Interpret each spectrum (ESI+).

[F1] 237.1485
59.961 3, 69.070 3, 81.070 3, 88.081 3, 135.080 46 (C9H11O+ (C5H10O2 lost)), 150.809 3, 177.127 12 (C12H17O+ (C2H4O2 lost)), 181.086 100 (C10H13O3+ (C4H8 lost)), 191.143 3, 237.148 54 (C14H21O3+ precursor)
Ion formula C14H21O3+; adduct and structure open. Estimated probability 1.00. Eluted at 5.6 min.

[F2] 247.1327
99.044 47 (C5H7O2+ (C10H12O lost)), 119.086 22 (C9H11+ (C6H8O3 lost)), 133.065 19 (C9H9O+ (C6H10O2 lost)), 145.065 23 (C10H9O+ (C5H10O2 lost)), 159.117 32 (C12H15+ (C3H4O3 lost)), 185.096 29 (C13H13O+ (C2H6O2 lost)), 187.112 72 (C13H15O+ (C2H4O2 lost)), 201.127 57 (C14H17O+ (CH2O2 lost)), 229.122 100 (C15H17O2+ (H2O lost)), 247.133 66 (C15H19O3+ precursor)
Ion formula C15H19O3+; adduct and structure open. Estimated probability 1.00. Eluted at 5.6 min.

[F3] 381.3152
143.086 24 (C11H11+), 145.101 46 (C11H13+), 169.101 100 (C13H13+), 183.117 31 (C14H15+ (C13H26O lost)), 195.117 20 (C15H15+ (C12H26O lost)), 225.165 24 (C17H21+ (C10H20O lost)), 251.179 93 (C19H23+ (C8H18O lost)), 281.227 22 (C21H29+ (C6H12O lost)), 299.238 25 (C21H31O+ (C6H10 lost)), 381.316 83 (C27H41O+ precursor)
Ion formula C27H41O+; adduct and structure open. Estimated probability 0.99. Eluted at 5.7 min.

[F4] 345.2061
91.913 4, 187.076 4 (C12H11O2+ (C9H18O2 lost)), 203.107 100 (C13H15O2+ (C8H14O2 lost)), 204.111 6, 215.108 5 (C14H15O2+ (C7H14O2 lost)), 229.124 9 (C15H17O2+ (C6H12O2 lost)), 243.138 10 (C16H19O2+ (C5H10O2 lost)), 243.175 13 (C17H23O+ (C4H6O3 lost)), 285.186 13 (C19H25O2+ (C2H4O2 lost)), 345.206 61 (C21H29O4+ precursor)
C21H29O4+; most likely C21H28O4 as [M+H]+. No structure assigned. Class: Prenol lipids. Estimated probability 0.99. Eluted at 5.7 min.
Structure candidates for C21H28O4 [M+H]+, most likely first: COC(=O)C1(C)CCCC2(C)c3cc(O)c(C(C)C)cc3C(=O)CC12 0.13; COC(=O)C1(C)CCCC2(C)c3cc(OC)c(C(C)=O)cc3CCC12 0.10; COC(=O)C1(C)CCCC2(C)c3ccc(C(C)C)cc3OC(=O)CC12 0.05; something else 0.72

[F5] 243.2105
81.070 15 (C6H9+ (C12H18 lost)), 95.086 15 (C7H11+ (C11H16 lost)), 107.086 8 (C8H11+ (C10H16 lost)), 133.101 10 (C10H13+ (C8H14 lost)), 135.117 13 (C10H15+ (C8H12 lost)), 147.117 14 (C11H15+ (C7H12 lost)), 149.133 11 (C11H17+ (C7H10 lost)), 161.133 9 (C12H17+ (C6H10 lost)), 187.148 14 (C14H19+ (C4H8 lost)), 243.211 100 (C18H27+ precursor)
Ion formula C18H27+; adduct and structure open. Estimated probability 1.00. Eluted at 5.7 min.

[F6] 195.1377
81.070 63 (C6H9+ (C6H10O2 lost)), 93.070 33 (C7H9+ (C5H10O2 lost)), 95.086 20 (C7H11+ (C5H8O2 lost)), 107.086 22 (C8H11+ (C4H8O2 lost)), 133.101 14 (C10H13+ (C2H6O2 lost)), 135.117 100 (C10H15+ (C2H4O2 lost)), 149.133 14 (C11H17+ (CH2O2 lost)), 159.117 19 (C12H15+ (2 H2O lost)), 177.128 31 (C12H17O+ (H2O lost)), 195.138 17 (C12H19O2+ precursor)
Ion formula C12H19O2+; adduct and structure open. Estimated probability 1.00. Eluted at 5.7 min.

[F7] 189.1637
81.070 19 (C6H9+ (C8H12 lost)), 93.070 14 (C7H9+ (C7H12 lost)), 95.086 29 (C7H11+ (C7H10 lost)), 105.070 11 (C8H9+ (C6H12 lost)), 107.086 18 (C8H11+ (C6H10 lost)), 119.086 13 (C9H11+ (C5H10 lost)), 133.101 26 (C10H13+ (C4H8 lost)), 147.117 15 (C11H15+ (C3H6 lost)), 161.133 10 (C12H17+ (C2H4 lost)), 189.164 100 (C14H21+ precursor)
Ion formula C14H21+; adduct and structure open. Estimated probability 1.00. Eluted at 5.7 min.

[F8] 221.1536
93.070 18 (C7H9+ (C7H12O2 lost)), 105.070 19 (C8H9+ (C6H12O2 lost)), 107.086 41 (C8H11+ (C6H10O2 lost)), 119.086 20 (C9H11+ (C5H10O2 lost)), 159.117 19 (C12H15+ (C2H6O2 lost)), 161.133 100 (C12H17+ (C2H4O2 lost)), 175.148 19 (C13H19+ (CH2O2 lost)), 185.133 20 (C14H17+ (2 H2O lost)), 203.143 37 (C14H19O+ (H2O lost)), 221.154 76 (C14H21O2+ precursor)
Ion formula C14H21O2+; adduct and structure open. Estimated probability 1.00. Eluted at 5.7 min.

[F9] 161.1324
67.055 5 (C5H7+ (C7H10 lost)), 69.070 5 (C5H9+ (C7H8 lost)), 81.070 14 (C6H9+ (C6H8 lost)), 91.054 14 (C7H7+ (C5H10 lost)), 93.070 9 (C7H9+ (C5H8 lost)), 95.086 5 (C7H11+ (C5H6 lost)), 105.070 42 (C8H9+ (C4H8 lost)), 119.086 48 (C9H11+ (C3H6 lost)), 133.101 31 (C10H13+ (C2H4 lost)), 161.133 100 (C12H17+ precursor)
Ion formula C12H17+; adduct and structure open. Estimated probability 0.99. Eluted at 5.7 min.

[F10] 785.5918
81.070 6 (C6H9+), 135.117 7 (C10H15+), 147.117 5 (C11H15+), 195.138 5 (C12H19O2+), 215.180 8 (C16H23+), 221.154 5 (C14H21O2+), 321.258 6 (C24H33+), 339.268 12 (C24H35O+), 357.279 100 (C24H37O2+), 358.282 12
Ion formula C48H81O8+; adduct and structure open. Estimated probability 1.00. Eluted at 5.7 min.
Structure candidates for C24H40O4 [2M+H]+, most likely first: Deoxycholic acid, CC(CCC(=O)O)C1CCC2C3CCC4CC(O)CCC4(C)C3CC(O)C12C 0.30; ChenoDeoxyCholic acid, CC(CCC(=O)O)C1CCC2C3C(O)CC4CC(O)CCC4(C)C3CCC12C 0.13; Hyodeoxycholic acid, CC(CCC(=O)O)C1CCC2C3CC(O)C4CC(O)CCC4(C)C3CCC12C 0.05; CC(CCC(=O)O)C1CCC2C3CCC4CC(O)CCC4(C)C3C(O)CC12C 0.04; 1beta,3alpha-Dihydroxy-5beta-cholan-24-oic Acid, CC(CCC(=O)O)C1CCC2C3CCC4CC(O)CC(O)C4(C)C3CCC12C 0.03; something else 0.45

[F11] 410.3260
95.086 7 (C7H11+), 135.117 9 (C10H15+), 147.117 7 (C11H15+), 175.148 7 (C13H19+), 215.180 11 (C16H23+ (C8H21NO4 lost)), 321.258 7 (C24H33+ (H11NO4 lost)), 339.268 15 (C24H35O+ (H9NO3 lost)), 356.267 13, 357.279 100 (C24H37O2+ (2 H2O + NH3 lost)), 358.283 14
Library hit: Deoxycholic acid; C24H40O4; [M+NH4]+; CC(CCC(=O)O)C1CCC2C3CCC4CC(O)CCC4(C)C3CC(O)C12C. Ambiguous: ChenoDeoxyCholic acid (CC(CCC(=O)O)C1CCC2C3C(O)CC4CC(O)CCC4(C)C3CCC12C) fits too. Eluted at 5.8 min.

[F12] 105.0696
53.039 2 (C4H5+ (C4H4 lost)), 65.039 1 (C5H5+ (C3H4 lost)), 79.054 22 (C6H7+ (C2H2 lost)), 80.058 1, 81.034 1, 95.049 2, 103.054 15, 105.070 100 (C8H9+ precursor)
Ion formula C8H9+; adduct and structure open. Estimated probability 1.00. Eluted at 5.8 min.

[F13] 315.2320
95.085 25 (C7H11+), 119.086 34 (C9H11+ (C12H20O2 lost)), 121.101 15 (C9H13+ (C12H18O2 lost)), 133.101 20 (C10H13+ (C11H18O2 lost)), 145.101 15 (C11H13+ (C10H18O2 lost)), 159.117 16 (C12H15+ (C9H16O2 lost)), 173.133 30 (C13H17+ (C8H14O2 lost)), 187.112 25 (C13H15O+ (C8H16O lost)), 269.190 20 (C19H25O+ (C2H6O lost)), 315.232 100 (C21H31O2+ precursor)
Ion formula C21H31O2+; adduct and structure open. Estimated probability 1.00. Eluted at 5.8 min.
Structure candidates, most likely first: 5beta-dihydrodeoxycorticosterone, CC12CCC(=O)CC1CCC1C2CCC2(C)C(C(=O)CO)CCC12 as [M+H-H2O]+ 0.05; Tetrahydrodeoxycortisol, CC12CCC(O)CC1CCC1C2CCC2(C)C1CCC2(O)C(=O)CO as [M+H-2H2O]+ 0.05; something else 0.90

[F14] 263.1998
93.070 16 (C7H9+ (C10H18O2 lost)), 95.086 19 (C7H11+ (C10H16O2 lost)), 107.086 33 (C8H11+ (C9H16O2 lost)), 109.101 29 (C8H13+ (C9H14O2 lost)), 121.101 65 (C9H13+ (C8H14O2 lost)), 123.117 18 (C9H15+ (C8H12O2 lost)), 133.101 15 (C10H13+ (C7H14O2 lost)), 135.117 35 (C10H15+ (C7H12O2 lost)), 149.133 32 (C11H17+ (C6H10O2 lost)), 263.201 100 (C17H27O2+ precursor)
Ion formula C17H27O2+; adduct and structure open. Estimated probability 1.00. Eluted at 5.8 min.

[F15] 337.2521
107.086 8 (C8H11+), 121.101 11 (C9H13+), 159.117 9 (C12H15+ (C12H18O lost)), 211.148 11 (C16H19+ (C8H14O lost)), 213.164 19 (C16H21+ (C8H12O lost)), 223.148 9 (C17H19+ (C7H14O lost)), 227.144 8 (C16H19O+ (C8H14 lost)), 267.211 8 (C20H27+ (C4H6O lost)), 319.242 23 (C24H31+ (H2O lost)), 337.253 100 (C24H33O+ precursor)
Ion formula C24H33O+; adduct and structure open. Estimated probability 0.99. Eluted at 5.8 min.

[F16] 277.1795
81.070 15 (C6H9+ (C11H16O3 lost)), 93.070 7 (C7H9+ (C10H16O3 lost)), 111.044 11 (C6H7O2+ (C11H18O lost)), 121.101 7 (C9H13+ (C8H12O3 lost)), 135.117 9 (C10H15+ (C7H10O3 lost)), 137.060 100 (C8H9O2+ (C9H16O lost)), 147.117 7 (C11H15+ (C6H10O3 lost)), 203.180 7 (C15H23+ (C2H2O3 lost)), 231.175 7 (C16H23O+ (CH2O2 lost)), 277.184 10
Ion formula C17H25O3+; adduct and structure open. Estimated probability 1.00. Eluted at 5.8 min.

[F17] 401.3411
81.070 32 (C6H9+), 95.086 27 (C7H11+), 107.085 29 (C8H11+), 109.101 37 (C8H13+), 121.101 20 (C9H13+), 135.117 27 (C10H15+), 147.117 21 (C11H15+), 149.133 20 (C11H17+), 161.133 23 (C12H17+), 401.342 100 (C27H45O2+ precursor)
C27H45O2+; most likely C27H48O4 as [M+H-2H2O]+. No structure assigned. Estimated probability 0.70. Eluted at 5.8 min.
Structure candidates for C27H48O4 [M+H-2H2O]+, most likely first: CC(CCCC(CO)CO)C1CCC2C3CCC4CC(O)CCC4(C)C3CC(O)C12C (in silico) 0.12; CC(CCCC(CO)CO)C1CCC2C3C(O)CC4CCCCC4(C)C3CC(O)C12C (in silico) 0.07; something else 0.81

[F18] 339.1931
253.196 8 (C19H25+ (CH3NaO3 lost)), 299.200 6, 321.182 100 (C20H26NaO2+ (H2O lost)), 321.258 11, 322.185 10, 339.194 17 (C20H28NaO3+ precursor)
C20H28NaO3+; most likely C20H28O3 as [M+Na]+. No structure assigned. Estimated probability 0.92. Eluted at 5.9 min.
Structure candidates for C20H28O3 [M+Na]+, most likely first: CC(C)(O)c1ccc2c(c1)CCC1C(C)(C(=O)O)CCCC21C 0.47; CC(C)c1ccc2c(c1)C(O)CC1C(C)(C(=O)O)CCCC21C 0.10; something else 0.43

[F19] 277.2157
79.054 19 (C6H7+ (C12H22O2 lost)), 81.070 32 (C6H9+ (C12H20O2 lost)), 93.070 38 (C7H9+ (C11H20O2 lost)), 95.086 24 (C7H11+ (C11H18O2 lost)), 107.086 25 (C8H11+ (C10H18O2 lost)), 121.101 35 (C9H13+ (C9H16O2 lost)), 135.117 39 (C10H15+ (C8H14O2 lost)), 137.060 100 (C8H9O2+ (C10H20 lost)), 149.133 13 (C11H17+ (C7H12O2 lost)), 277.217 55 (C18H29O2+ precursor)
Ion formula C18H29O2+; adduct and structure open. Estimated probability 1.00. Eluted at 5.9 min.

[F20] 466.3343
75.027 100 (C3H7S+), 92.053 26 (C3H10NS+), 135.117 11 (C10H15+), 161.133 10 (C12H17+), 215.179 11 (C16H23+), 321.258 10 (C24H33+ (C3H15NO3S lost)), 339.269 15 (C24H35O+ (C3H13NO2S lost)), 430.314 73 (C27H44NOS+ (2 H2O lost)), 431.318 13, 448.325 13 (C27H46NO2S+ (H2O lost))
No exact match. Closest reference: Met-HDCA, CSCCC(NC(=O)CCC(C)C1CCC2C3CC(O)C4CC(O)CCC4(C)C3CCC12C)C(=O)O ([M+H]+ 524.3404), shifted by -58.0055 (-C2H2O2). That gives C27H47NO3S ([M+H]+). The formula is firmer than the structure. Eluted at 5.9 min.

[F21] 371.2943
81.070 33 (C6H9+), 95.086 31 (C7H11+), 107.086 25 (C8H11+), 109.101 26 (C8H13+), 115.075 25 (C6H11O2+), 121.101 26 (C9H13+), 135.117 43 (C10H15+), 161.133 55 (C12H17+), 175.149 25 (C13H19+ (C12H20O2 lost)), 371.295 100 (C25H39O2+ precursor)
Ion formula C25H39O2+; adduct and structure open. Estimated probability 1.00. Eluted at 6.0 min.

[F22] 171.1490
72.045 62 (C3H6NO+ (C6H13N lost)), 72.937 4, 83.086 21 (C6H11+ (C3H8N2O lost)), 88.953 26, 89.071 100 (C3H9N2O+ (C6H10 lost)), 106.963 5, 107.950 4, 130.967 14, 148.978 28, 171.149 94 (C9H19N2O+ precursor)
Ion formula C9H19N2O+; adduct and structure open. Estimated probability 0.96. Eluted at 6.0 min.
Structure candidates for C9H18N2O [M+H]+, most likely first: 3-Cyclohexyl-1,1-dimethylurea, CN(C)C(=O)NC1CCCCC1 0.37; something else 0.63

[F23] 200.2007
57.070 4 (C4H9+ (C8H17NO lost)), 64.978 6, 74.097 51 (C4H12N+ (C8H14O lost)), 88.076 14 (C4H10NO+ (C8H16 lost)), 90.976 23, 100.076 17 (C5H10NO+ (C7H16 lost)), 102.092 13 (C5H12NO+ (C7H14 lost)), 117.960 18, 158.154 5 (C9H20NO+ (C3H6 lost)), 200.201 100 (C12H26NO+ precursor)
C12H26NO+; most likely C12H25NO as [M+H]+. No structure assigned. Estimated probability 0.95. Eluted at 6.0 min.
Structure candidates for C12H25NO [M+H]+, most likely first: N,N-diethyloctanamide, CCCCCCCC(=O)N(CC)CC 0.34; N-methyl-N-propyloctanamide, CCCCCCCC(=O)N(C)CCC 0.08; Dodecanamide, CCCCCCCCCCCC(N)=O 0.03; something else 0.55

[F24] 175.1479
81.070 21 (C6H9+ (C7H10 lost)), 91.054 11 (C7H7+ (C6H12 lost)), 93.070 23 (C7H9+ (C6H10 lost)), 95.086 14 (C7H11+ (C6H8 lost)), 105.070 19 (C8H9+ (C5H10 lost)), 107.086 18 (C8H11+ (C5H8 lost)), 119.086 43 (C9H11+ (C4H8 lost)), 133.101 27 (C10H13+ (C3H6 lost)), 147.117 20 (C11H15+ (C2H4 lost)), 175.148 100 (C13H19+ precursor)
Ion formula C13H19+; adduct and structure open. Estimated probability 1.00. Eluted at 6.0 min.
Structure candidates for C13H20O [M+H-H2O]+, most likely first: 2,5,5-trimethyl-1,3,6,7-tetrahydronaphthalen-2-ol, CC1(O)CC=C2C(=CCCC2(C)C)C1 0.12; CC1=CC2=CC(O)CC(C)(C)C2CC1 (in silico) 0.03; something else 0.85

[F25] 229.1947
81.070 5 (C6H9+ (C11H16 lost)), 105.070 7 (C8H9+ (C9H16 lost)), 107.086 6 (C8H11+ (C9H14 lost)), 119.086 6 (C9H11+ (C8H14 lost)), 133.101 8 (C10H13+ (C7H12 lost)), 145.101 17 (C11H13+ (C6H12 lost)), 147.116 5 (C11H15+ (C6H10 lost)), 173.133 9 (C13H17+ (C4H8 lost)), 187.148 6 (C14H19+ (C3H6 lost)), 229.195 100 (C17H25+ precursor)
Ion formula C17H25+; adduct and structure open. Estimated probability 0.99. Eluted at 6.0 min.

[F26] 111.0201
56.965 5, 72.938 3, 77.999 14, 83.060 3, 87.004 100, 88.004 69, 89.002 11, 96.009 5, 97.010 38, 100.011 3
Unassigned. Eluted at 6.1 min.

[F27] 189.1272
87.984 2, 95.085 2 (C7H11+ (C6H6O lost)), 119.085 3 (C9H11+ (C4H6O lost)), 131.881 2, 133.101 8 (C10H13+ (C3H4O lost)), 149.023 4, 161.133 2 (C12H17+ (CO lost)), 171.117 2 (C13H15+ (H2O lost)), 174.104 18 (C12H14O+•), 189.128 100 (C13H17O+ precursor)
Ion formula C13H17O+; adduct and structure open. Estimated probability 0.99. Eluted at 6.2 min.

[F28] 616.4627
57.070 21 (C4H9+), 71.086 25 (C5H11+), 73.065 5 (C4H9O+), 85.101 27 (C6H13+), 87.044 6 (C4H7O2+), 89.060 100 (C4H9O2+), 117.091 3, 133.086 46 (C6H13O3+), 177.112 10 (C8H17O4+), 277.090 4
C30H66NO11+; most likely C30H62O11 as [M+NH4]+. No structure assigned. Class: Organooxygen compounds. Estimated probability 0.98. Eluted at 6.3 min.
Structure candidates for C30H62O11 [M+NH4]+, most likely first: CCCCCCCCCCOCCOCCOCCOCCOCCOCCOCCOCCOCCOCCO 0.46; something else 0.54

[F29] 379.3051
57.070 28 (C4H9+), 71.086 27 (C5H11+), 73.065 5 (C4H9O+), 83.086 3, 85.101 27 (C6H13+), 89.060 100 (C4H9O2+), 133.086 33 (C6H13O3+), 177.112 4 (C8H17O4+), 239.150 6, 301.216 4
Ion formula C20H43O6+; adduct and structure open. Estimated probability 1.00. Eluted at 6.3 min.

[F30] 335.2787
57.070 27 (C4H9+), 71.086 27 (C5H11+), 83.086 3, 85.101 29 (C6H13+), 89.060 100, 107.070 5 (C4H11O3+), 133.086 31, 151.097 4 (C6H15O4+ (C12H24O lost)), 177.112 5, 195.123 13 (C8H19O5+ (C10H20 lost))
Ion formula C18H39O5+; adduct and structure open. Class: Organooxygen compounds. Estimated probability 1.00. Eluted at 6.3 min.

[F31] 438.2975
81.070 4 (C6H9+), 84.081 7 (C5H10N+), 95.085 7 (C7H11+), 155.011 4 (C3H8O5P+), 266.284 100 (C18H36N+ (C3H9O6P lost)), 267.286 13, 284.295 47 (C18H38NO+ (C3H7O5P lost)), 285.298 7, 420.287 21 (C21H43NO5P+ (H2O lost)), 438.297 22 (C21H45NO6P+ precursor)
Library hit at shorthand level: LPE O-16:1 | C21H44NO6P | [M+H]+. The chain is known only by its carbons and double bonds. Eluted at 6.3 min.

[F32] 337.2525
64.978 12, 105.070 7 (C8H9+), 145.101 17 (C11H13+ (C13H20O lost)), 209.133 21 (C16H17+ (C8H16O lost)), 227.144 14 (C16H19O+ (C8H14 lost)), 237.163 7, 255.175 16 (C18H23O+ (C6H10 lost)), 309.258 28 (C23H33+ (CO lost)), 319.243 39 (C24H31+ (H2O lost)), 337.253 100 (C24H33O+ precursor)
Ion formula C24H33O+; adduct and structure open. Estimated probability 0.90. Eluted at 6.4 min.

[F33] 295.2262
71.086 52 (C5H11+), 81.070 44 (C6H9+), 90.977 98, 93.070 34 (C7H9+), 95.086 35 (C7H11+), 99.081 46 (C6H11O+ (C12H20O2 lost)), 121.101 36 (C9H13+ (C9H18O3 lost)), 135.117 48 (C10H15+ (C8H16O3 lost)), 179.143 100 (C12H19O+ (C6H12O2 lost)), 277.215 58 (C18H29O2+ (H2O lost))
C18H31O3+; most likely C18H30O3 as [M+H]+. No structure assigned. Estimated probability 0.80. Eluted at 6.5 min.

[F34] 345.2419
81.070 17 (C6H9+), 95.086 7 (C7H11+), 123.118 7 (C9H15+), 137.060 100 (C8H9O2+), 161.097 16 (C11H13O+ (C11H20O2 lost)), 163.075 30 (C10H11O2+ (C12H22O lost)), 177.091 94 (C11H13O2+ (C11H20O lost)), 191.107 48 (C12H15O2+ (C10H18O lost)), 203.108 7 (C13H15O2+ (C9H18O lost)), 345.242 39 (C22H33O3+ precursor)
Ion formula C22H33O3+; adduct and structure open. Estimated probability 1.00. Eluted at 6.5 min.

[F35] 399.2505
55.055 38 (C4H7+), 57.070 100 (C4H9+), 64.978 20, 83.086 45 (C6H11+), 98.984 20 (H4O4P+), 101.096 59 (C6H13O+), 143.010 18 (C2H8O5P+), 194.936 10, 199.073 83 (C6H16O5P+), 299.162 32 (C12H28O6P+ (C6H12O lost))
Ion formula C18H40O7P+; adduct and structure open. Class: Organic phosphoric acids and derivatives. Estimated probability 1.00. Eluted at 6.5 min.

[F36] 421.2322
80.948 8, 90.977 7, 146.982 45 (C2H5NaO4P+), 147.116 3 (C11H15+), 165.091 8 (C10H13O2+), 203.045 4 (C6H13NaO4P+), 221.055 14 (C6H15NaO5P+), 321.144 30 (C12H27NaO6P+ (C6H12O lost)), 371.260 4, 421.233 100 (C18H39NaO7P+ precursor)
C18H39NaO7P+; most likely C18H39O7P as [M+Na]+. No structure assigned. Estimated probability 0.95. Eluted at 6.5 min.
Structure candidates for C18H39O7P [M+Na]+, most likely first: Tri(butoxyethyl)phosphate, CCCCOCCOP(=O)(OCCOCCCC)OCCOCCCC 0.16; something else 0.84

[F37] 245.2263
95.086 36 (C7H11+ (C11H18 lost)), 105.070 23 (C8H9+ (C10H20 lost)), 119.086 29 (C9H11+ (C9H18 lost)), 121.102 21 (C9H13+ (C9H16 lost)), 133.101 39 (C10H13+ (C8H16 lost)), 147.117 28 (C11H15+ (C7H14 lost)), 161.133 24 (C12H17+ (C6H12 lost)), 163.149 21 (C12H19+ (C6H10 lost)), 175.149 23 (C13H19+ (C5H10 lost)), 245.227 100 (C18H29+ precursor)
Ion formula C18H29+; adduct and structure open. Estimated probability 1.00. Eluted at 6.6 min.

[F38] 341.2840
81.070 14 (C6H9+), 95.086 14 (C7H11+), 135.117 15 (C10H15+), 149.133 10 (C11H17+ (C13H20O lost)), 159.117 15 (C12H15+ (C12H22O lost)), 175.149 9 (C13H19+ (C11H18O lost)), 213.164 12 (C16H21+ (C8H16O lost)), 227.180 11 (C17H23+ (C7H14O lost)), 323.274 82 (C24H35+ (H2O lost)), 341.285 100 (C24H37O+ precursor)
Ion formula C24H37O+; adduct and structure open. Estimated probability 1.00. Eluted at 6.6 min.
Structure candidates, most likely first: CC(CCC=O)C1CCC2C3CCC4CC(O)CCC4(C)C3=CCC12C as [M+H-H2O]+ 0.04; CC(=O)CCCC1CCC2C3CC=C4CC(O)CCC4(C)C3CCC12C as [M+H-H2O]+ 0.03; Lithocholic acid, CC(CCC(=O)O)C1CCC2C3CCC4CC(O)CCC4(C)C3CCC12C as [M+H-2H2O]+ 0.03; something else 0.90

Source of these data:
Source: Rattus norvegicus
Instrument: Q Exactive
Preparation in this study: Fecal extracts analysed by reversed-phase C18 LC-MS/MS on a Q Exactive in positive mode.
This injection: material: feces; setting: chronic disruption of rhythms; treatment: prebiotic diet
Project: ONR Primary - Rat - fecal
Keywords: ONR, Stool, metabolomics, sleep, GNPS
